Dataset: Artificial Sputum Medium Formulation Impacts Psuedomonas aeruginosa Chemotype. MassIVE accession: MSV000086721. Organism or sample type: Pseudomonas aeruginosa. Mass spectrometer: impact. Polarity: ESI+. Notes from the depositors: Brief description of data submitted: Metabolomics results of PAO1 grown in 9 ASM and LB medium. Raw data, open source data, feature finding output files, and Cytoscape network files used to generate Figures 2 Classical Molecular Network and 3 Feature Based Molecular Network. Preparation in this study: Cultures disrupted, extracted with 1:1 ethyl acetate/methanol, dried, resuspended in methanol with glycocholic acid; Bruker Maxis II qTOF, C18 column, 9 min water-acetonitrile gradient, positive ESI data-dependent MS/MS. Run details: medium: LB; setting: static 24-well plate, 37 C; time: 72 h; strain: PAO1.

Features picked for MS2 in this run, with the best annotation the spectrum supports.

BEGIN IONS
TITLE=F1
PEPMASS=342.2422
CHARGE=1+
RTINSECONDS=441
342.242 100 precursor
159.068 34 C10H9NO+•
172.076 15 C11H10NO+ (C11H22O lost)
324.232 9 C22H30NO+ (H2O lost)
200.107 6 C13H14NO+ (C9H18O lost)
160.072 5
173.082 5
162.054 4 C9H8NO2+ (C13H24 lost)
175.062 4 C10H9NO2+•
186.091 4 C12H12NO+ (C10H20O lost)
188.071 4 C11H10NO2+ (C11H22 lost)
325.238 4
158.061 3
214.123 3
198.090 3 C13H12NO+ (C9H20O lost)
230.116 2 C14H16NO2+ (C8H16 lost)
212.109 2
228.137 2 C15H18NO+ (C7H14O lost)
144.045 2 C9H6NO+ (C13H26O lost)
244.134 2 C15H18NO2+ (C7H14 lost)
199.098 2
216.100 2 C13H14NO2+ (C9H18 lost)
254.157 2
184.075 2 C12H10NO+ (C10H22O lost)
185.082 1
258.150 1
226.118 1
146.060 1 C9H8NO+ (C13H24O lost)
69.070 1
END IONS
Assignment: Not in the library, but it fragments like a known compound (CCCCCC=CCc1c(C)c(O)c2ccccc2[n+]1[O-]) offset by +56.0626 = +C4H8. Ion C22H32NO2+, neutral C22H31NO2. Treat the relationship as a lead only.

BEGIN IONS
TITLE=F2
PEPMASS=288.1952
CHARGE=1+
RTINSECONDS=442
288.195 100 precursor
175.063 22 C10H9NO2+•
187.059 4
188.070 3 C11H10NO2+ (C7H16 lost)
176.066 3
286.180 3
147.064 2
189.074 2
159.069 2
146.060 2 C9H8NO+ (C9H18O lost)
186.057 2
202.086 2 C12H12NO2+ (C6H14 lost)
162.054 1 C9H8NO2+ (C9H18 lost)
210.077 1
160.075 1 C10H10NO+ (C8H16O lost)
END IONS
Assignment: Ion formula C18H26NO2+; adduct and structure open.

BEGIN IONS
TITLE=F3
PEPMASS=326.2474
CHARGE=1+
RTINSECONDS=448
326.248 100 precursor
172.075 22 C11H10NO+ (C11H22 lost)
159.068 12 C10H9NO+•
173.081 5
186.221 5
324.232 4
186.091 3 C12H12NO+ (C10H20 lost)
160.074 2
198.091 2 C13H12NO+ (C9H20 lost)
200.106 2 C13H14NO+ (C9H18 lost)
184.075 1 C12H10NO+ (C10H22 lost)
185.082 1
199.094 1
214.122 1
END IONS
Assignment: C22H32NO+; most likely C22H31NO as [M+H]+. No structure assigned.
Chance of each structure for C22H31NO [M+H]+: 2-[(E)-tridec-4-enyl]-1H-quinolin-4-one, CCCCCCCCC=CCCCc1cc(=O)c2ccccc2[nH]1: 0.30 | something else: 0.70

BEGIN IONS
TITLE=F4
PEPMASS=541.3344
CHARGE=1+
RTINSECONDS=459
541.335 100 precursor
395.276 29 C21H40NaO5+ (C6H10O4 lost)
211.130 24 C10H20NaO3+
357.186 22 C16H30NaO7+ (C11H20O2 lost)
396.279 9
169.048 8
371.203 7 C17H32NaO7+ (C10H18O2 lost)
225.147 7 C11H22NaO3+
187.058 7
119.017 3
313.094 3
260.162 3
323.147 3 C15H24NaO6+
539.325 3
358.191 2
140.090 2
205.080 2
212.139 2
182.072 2
197.048 2
486.519 2
277.177 2 C15H26NaO3+
123.047 2
101.060 2 C5H9O2+
324.204 2
215.074 2
404.361 2
535.787 2
153.131 2
161.133 2 C12H17+
210.077 2
241.044 2
197.115 2 C9H18NaO3+
206.134 2
208.180 2
230.097 2
END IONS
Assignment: C27H50NaO9+; most likely C27H50O9 as [M+Na]+. No structure assigned.
Chance of each structure for C27H50O9 [M+Na]+: CCCCCCCCC(CC(=O)OC(CCCCCCC)CC(=O)O)OC1OC(C)C(O)C(O)C1O: 0.07 | CCCCCCCCC(CC(=O)O)OC(=O)CC(CCCCCCC)OC1OC(C)C(O)C(O)C1O (in silico): 0.06 | something else: 0.87

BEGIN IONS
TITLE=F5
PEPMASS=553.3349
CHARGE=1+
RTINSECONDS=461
553.334 100 precursor
407.277 30 C22H40NaO5+ (C6H10O4 lost)
357.188 25
211.130 24 C10H20NaO3+
408.280 7
212.132 4
358.191 4
187.060 3 C8H11O5+
169.047 3 C6H10NaO4+
363.168 2
551.357 1
307.111 1
367.148 1
359.192 1
END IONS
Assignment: C28H50NaO9+; most likely C28H50O9 as [M+Na]+. No structure assigned.
Chance of each structure for C28H50O9 [M+Na]+: CCCCCCC=CCC(CC(=O)OC(CCCCCCC)CC(=O)O)OC1OC(C)C(O)C(O)C1O: 0.12 | CCCCCCCC=CC(CC(=O)O)OC(=O)CC(CCCCCCC)OC1OC(C)C(O)C(O)C1O (in silico): 0.11 | something else: 0.77

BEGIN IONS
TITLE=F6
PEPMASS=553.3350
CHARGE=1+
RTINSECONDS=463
553.335 100 precursor
211.130 29 C10H20NaO3+
357.189 25
407.277 25
408.282 7
358.192 6
169.046 5
212.135 4
187.058 3
296.203 1
359.201 1
314.213 1
83.050 1
409.280 1
307.098 1
550.631 1
END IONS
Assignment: C28H50NaO9+; most likely C28H50O9 as [M+Na]+. No structure assigned.
Chance of each structure for C28H50O9 [M+Na]+: CCCCCCC=CCC(CC(=O)OC(CCCCCCC)CC(=O)O)OC1OC(C)C(O)C(O)C1O: 0.12 | CCCCCCCC=CC(CC(=O)O)OC(=O)CC(CCCCCCC)OC1OC(C)C(O)C(O)C1O (in silico): 0.11 | something else: 0.77

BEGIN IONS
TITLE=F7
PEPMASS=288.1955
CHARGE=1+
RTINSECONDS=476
288.196 100 precursor
175.063 34 C10H9NO2+•
188.070 8 C11H10NO2+ (C7H16 lost)
176.068 6
286.180 4
159.067 3
189.077 2
186.054 2
147.066 2
130.068 2
187.057 2
160.075 2 C10H10NO+ (C8H16O lost)
146.060 2 C9H8NO+ (C9H18O lost)
201.076 2
200.106 2 C13H14NO+ (C5H12O lost)
203.089 2
148.071 1
210.083 1
144.046 1
232.061 1
270.191 1
END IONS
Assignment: Ion formula C18H26NO2+; adduct and structure open.

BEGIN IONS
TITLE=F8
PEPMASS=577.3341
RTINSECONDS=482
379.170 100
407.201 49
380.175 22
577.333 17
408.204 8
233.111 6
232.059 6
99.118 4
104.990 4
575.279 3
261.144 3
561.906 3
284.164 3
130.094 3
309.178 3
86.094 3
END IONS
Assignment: Unassigned.

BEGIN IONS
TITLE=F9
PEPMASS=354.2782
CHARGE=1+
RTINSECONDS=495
354.279 100 precursor
172.075 15 C11H10NO+ (C13H26 lost)
159.068 6 C10H9NO+•
186.092 3 C12H12NO+ (C12H24 lost)
173.080 2
83.087 1
312.234 1
146.060 1 C9H8NO+
160.076 1 C10H10NO+ (C14H26 lost)
214.121 1 C14H16NO+ (C10H20 lost)
184.072 1
242.155 1
198.091 1
228.136 1
256.165 1
200.108 1
199.100 1
81.073 1
158.059 1
END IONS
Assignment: C24H36NO+; most likely C24H35NO as [M+H]+. No structure assigned.
Chance of each structure for C24H35NO [M+H]+: CCCCCCCCC=CCCCCCc1cc(=O)c2ccccc2[nH]1 (in silico): 0.12 | something else: 0.88

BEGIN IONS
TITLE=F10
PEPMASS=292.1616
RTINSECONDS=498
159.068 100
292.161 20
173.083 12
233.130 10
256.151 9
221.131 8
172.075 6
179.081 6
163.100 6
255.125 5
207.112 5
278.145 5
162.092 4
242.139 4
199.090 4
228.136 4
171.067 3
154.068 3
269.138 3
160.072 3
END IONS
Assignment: Unassigned.

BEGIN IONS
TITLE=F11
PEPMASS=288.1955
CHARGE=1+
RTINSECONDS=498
288.195 100 precursor
175.062 27 C10H9NO2+•
188.069 6 C11H10NO2+ (C7H16 lost)
186.056 5
187.057 3
159.068 3 C10H9NO+•
176.068 3
189.077 3 C11H11NO2+•
286.182 3
202.088 2
174.055 2 C10H8NO2+ (C8H18 lost)
146.060 2 C9H8NO+ (C9H18O lost)
147.070 2
175.015 2
201.077 2
286.351 1
190.082 1
217.097 1
81.070 1 C6H9+
162.055 1 C9H8NO2+ (C9H18 lost)
160.071 1
216.105 1
130.067 1
210.086 1
264.150 1
171.119 1
END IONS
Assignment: Ion formula C18H26NO2+; adduct and structure open. Class: Quinolines and derivatives.

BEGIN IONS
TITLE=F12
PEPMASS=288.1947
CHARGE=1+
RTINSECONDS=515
288.195 100 precursor
175.062 28 C10H9NO2+•
188.072 6
186.054 4
202.085 4 C12H12NO2+ (C6H14 lost)
146.059 4 C9H8NO+ (C9H18O lost)
187.059 3
286.181 3
176.067 2
174.054 2 C10H8NO2+ (C8H18 lost)
147.064 2
159.066 2
189.073 2
190.081 1
200.110 1
210.080 1
177.070 1
172.080 1
79.056 1
136.087 1
162.093 1
END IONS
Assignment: Ion formula C18H26NO2+; adduct and structure open.

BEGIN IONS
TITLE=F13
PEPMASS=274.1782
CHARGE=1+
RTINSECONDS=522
274.181 100 precursor
175.063 53 C10H9NO2+•
188.069 15
189.077 12 C11H11NO2+•
147.066 12
176.065 7
232.062 7
97.047 6
128.961 6
204.101 5 C12H14NO2+ (C5H10 lost)
200.070 5
114.067 4
146.061 4 C9H8NO+ (C8H16O lost)
END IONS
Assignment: C17H24NO2+; most likely C17H23NO2 as [M+H]+. No structure assigned.
Chance of each structure for C17H23NO2 [M+H]+: 3-hydroxy-2-octyl-1H-quinolin-4-one, CCCCCCCCc1nc2ccccc2c(O)c1O (in silico): 0.11 | 4-hydroxy-3-octyl-1H-quinolin-2-one, CCCCCCCCc1c(O)c2ccccc2[nH]c1=O: 0.04 | something else: 0.85

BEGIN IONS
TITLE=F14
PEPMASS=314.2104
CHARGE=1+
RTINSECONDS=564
314.212 100 precursor
175.062 40 C10H9NO2+•
188.070 16 C11H10NO2+ (C9H18 lost)
162.056 13
146.058 10
174.056 9
212.106 8 C14H14NO+ (C6H14O lost)
312.355 8
127.047 8
97.098 7
268.095 7
269.268 6
147.067 5 C9H9NO+•
111.044 5 C6H7O2+
END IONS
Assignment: C20H28NO2+; most likely C20H27NO2 as [M+H]+. No structure assigned.
Chance of each structure for C20H27NO2 [M+H]+: 1-hydroxy-2-[(Z)-undec-4-enyl]quinolin-4-one, CCCCCCC=CCCCc1cc(=O)c2ccccc2n1O: 0.25 | something else: 0.75

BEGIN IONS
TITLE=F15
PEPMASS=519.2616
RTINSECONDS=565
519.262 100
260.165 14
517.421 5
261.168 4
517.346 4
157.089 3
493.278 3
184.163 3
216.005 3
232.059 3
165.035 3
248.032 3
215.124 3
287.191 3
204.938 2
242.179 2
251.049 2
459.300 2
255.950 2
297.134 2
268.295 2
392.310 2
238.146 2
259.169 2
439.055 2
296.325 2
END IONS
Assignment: Unassigned.

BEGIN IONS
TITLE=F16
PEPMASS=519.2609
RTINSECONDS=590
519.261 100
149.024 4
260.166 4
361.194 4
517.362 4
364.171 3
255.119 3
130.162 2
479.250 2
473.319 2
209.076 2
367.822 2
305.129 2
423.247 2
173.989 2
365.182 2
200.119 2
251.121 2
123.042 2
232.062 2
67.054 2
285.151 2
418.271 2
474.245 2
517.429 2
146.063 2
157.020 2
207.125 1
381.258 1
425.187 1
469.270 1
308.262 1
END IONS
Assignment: Not annotated.

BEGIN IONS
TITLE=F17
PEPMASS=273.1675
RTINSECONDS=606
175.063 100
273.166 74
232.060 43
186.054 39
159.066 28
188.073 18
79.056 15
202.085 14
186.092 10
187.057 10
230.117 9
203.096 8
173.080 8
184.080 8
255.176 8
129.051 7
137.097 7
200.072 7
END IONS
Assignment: Unknown.

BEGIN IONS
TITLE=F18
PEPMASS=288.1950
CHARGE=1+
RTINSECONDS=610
288.194 100 precursor
175.062 35 C10H9NO2+•
188.071 9 C11H10NO2+ (C7H16 lost)
187.057 5
286.179 5
176.067 2
160.072 2
147.067 2
189.075 2
159.068 2
210.078 1
190.089 1
162.055 1
END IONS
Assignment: Ion formula C18H26NO2+; adduct and structure open. Class: Quinolines and derivatives.
